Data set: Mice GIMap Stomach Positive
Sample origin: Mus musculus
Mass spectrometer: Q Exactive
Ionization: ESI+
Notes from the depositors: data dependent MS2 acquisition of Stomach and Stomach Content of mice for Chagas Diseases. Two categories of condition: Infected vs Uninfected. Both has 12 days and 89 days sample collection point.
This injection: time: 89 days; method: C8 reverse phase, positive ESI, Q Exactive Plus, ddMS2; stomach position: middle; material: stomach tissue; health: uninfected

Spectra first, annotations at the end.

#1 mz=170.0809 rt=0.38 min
152.0702 (100, C8H10NO2+), 134.0596 (47, C8H8NO+), 170.0803 (32, precursor), 124.0753 (10, C7H10NO+), 124.0864 (5), 110.0596 (5, C6H8NO+), 110.0709 (4), 93.0570 (4), 123.0675 (4), 119.0297 (3), 147.0246 (3)
#2 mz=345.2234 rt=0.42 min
345.2229 (100, precursor), 70.0650 (69, C4H8N+), 86.0961 (62, C5H12N+), 72.0806 (51, C4H10N+), 175.1186 (24, C6H15N4O2+), 84.0806 (21, C5H10N+), 143.1175 (20, C7H15N2O+), 147.0760 (18), 116.0703 (14, C5H10NO2+), 122.0709 (13), 129.1019 (11, C6H13N2O+), 158.0918 (11, C6H12N3O2+), 112.0866 (11, C5H10N3+), 60.0557 (11), 136.0753 (10), 130.0495 (9, C5H8NO3+), 84.0442 (9, C4H6NO+), 110.0710 (8, C5H8N3+), 115.0862 (7, C5H11N2O+), 185.1645 (7), 171.1483 (5), 214.0011 (5), 310.1863 (4, C14H24N5O3+), 247.1018 (4), 199.1433 (4), 55.0543 (4), 213.1592 (4), 133.0606 (4), 328.1984 (3), 81.0331 (3, C5H5O+), 156.0762 (3, C6H10N3O2+), 213.0000 (3), 211.1546 (3), 181.9787 (3), 171.1124 (3, C8H15N2O2+), 130.0858 (3, C6H12NO2+)
#3 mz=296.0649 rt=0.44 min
104.1067 (100, C5H14NO+ choline), 296.0650 (59, precursor), 236.9918 (33, C5H11KO6P+ (*CCOP(=O)([O-])OCC(O)CO)), 86.0962 (26, C5H12N+), 120.0803 (3), 84.0806 (3)
#4 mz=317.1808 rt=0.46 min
86.0962 (100, C5H12N+), 72.0806 (53, C4H10N+), 133.0604 (32, C4H9N2O3+), 157.1332 (30, C8H17N2O+), 147.0761 (27, C5H11N2O3+), 84.0442 (25, C4H6NO+), 70.0650 (22, C4H8N+), 84.0806 (22, C5H10N+), 169.9854 (19), 130.0496 (17, C5H8NO3+), 129.1019 (15, C6H13N2O+), 185.1279 (14, C9H17N2O2+), 143.1176 (13, C7H15N2O+), 228.1334 (11, C10H18N3O3+), 87.0550 (10, C3H7N2O+), 154.9413 (8), 90.0547 (7, C3H8NO2+), 172.9516 (7), 83.0602 (6, C4H7N2+), 214.9621 (6), 117.1020 (6, C5H13N2O+), 196.9516 (6), 211.1077 (5, C10H15N2O3+), 183.1120 (5, C9H15N2O2+), 101.0708 (5, C4H9N2O+), 55.0545 (4, C4H7+), 196.9913 (4), 132.1012 (4, C6H14NO2+), 171.1120 (4), 130.0859 (4), 75.0551 (4), 204.0978 (4), 147.1125 (4), 186.0870 (4), 120.0804 (3), 110.0710 (3)
#5 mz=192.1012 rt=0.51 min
192.1012 (100, precursor), 146.0960 (61, C10H12N+), 146.0267 (40), 146.0596 (34, C9H8NO+), 120.0805 (18, C8H10N+), 100.0212 (16), 88.0391 (13, C3H6NO2+), 58.9951 (13), 105.0696 (12, C8H9+), 86.0962 (10), 135.0676 (9, C8H9NO+•), 164.1064 (8, C10H14NO+), 118.0647 (8, C8H8N+), 110.0711 (8), 105.0002 (7), 174.0902 (6, C11H12NO+), 156.0766 (6), 91.0539 (6, C7H7+), 174.0544 (5), 150.0909 (5, C9H12NO+), 129.0695 (5, C10H9+), 86.9896 (5), 148.0752 (5, C9H10NO+), 121.0641 (4, C8H9O+), 103.0538 (4, C8H7+), 107.0489 (4, C7H7O+), 133.9661 (4), 86.0056 (4), 164.0695 (4, C9H10NO2+), 56.0497 (4, C3H6N+), 132.0111 (3), 74.0599 (3, C3H8NO+), 95.0601 (3), 88.0213 (3), 94.0647 (3, C6H8N+), 98.0598 (3, C5H8NO+)

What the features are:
1 (170.0809): Likely formula C8H11NO3 ([M+H]+, ion C8H12NO3+).
Chance of each structure for C8H11NO3 [M+H]+: pyridoxine, Cc1ncc(CO)c(CO)c1O, p=0.19 | 1-pyridin-3-ylpropane-1,2,3-triol, OCC(O)C(O)c1cccnc1, p=0.04 | none of these, p=0.77
2 (345.2234): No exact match. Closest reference: leucylisoleucylarginine, CCC(C)C(NC(=O)C(N)CC(C)C)C(=O)NC(CCCN=C(N)N)C(=O)O ([M+H]+ 401.2871), shifted by -56.0626 (-C4H8). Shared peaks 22, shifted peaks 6. That gives C14H28N6O4 ([M+H]+). Treat the relationship as a lead only.
3 (296.0649): Glycero-3-phosphocholine, C[N+](C)(C)CCOP(=O)([O-])OCC(O)CO; C8H20NO6P, [M+K]+. No standard was run. Class: Glycerophospholipids. (p = 0.95).
Chance of each structure for C8H20NO6P [M+K]+: Glycero-3-phosphocholine, C[N+](C)(C)CCOP(=O)([O-])OCC(O)CO, p=0.95 | none of these, p=0.05
4 (317.1808): Likely formula C13H24N4O5 ([M+H]+, ion C13H25N4O5+). (p = 0.96).
Chance of each structure for C13H24N4O5 [M+H]+: Gly-Ile-Gln, CCC(C)C(NC(=O)CN)C(=O)NC(CCC(N)=O)C(=O)O, p=0.09 | Gly-Leu-Gln, CC(C)CC(NC(=O)CN)C(=O)NC(CCC(N)=O)C(=O)O, p=0.05 | Leu-Ala-Asn, CC(C)CC(N)C(=O)NC(C)C(=O)NC(CC(N)=O)C(=O)O, p=0.04 | none of these, p=0.82
5 (192.1012): Ion formula C11H14NO2+; adduct and structure open. (p = 0.95)
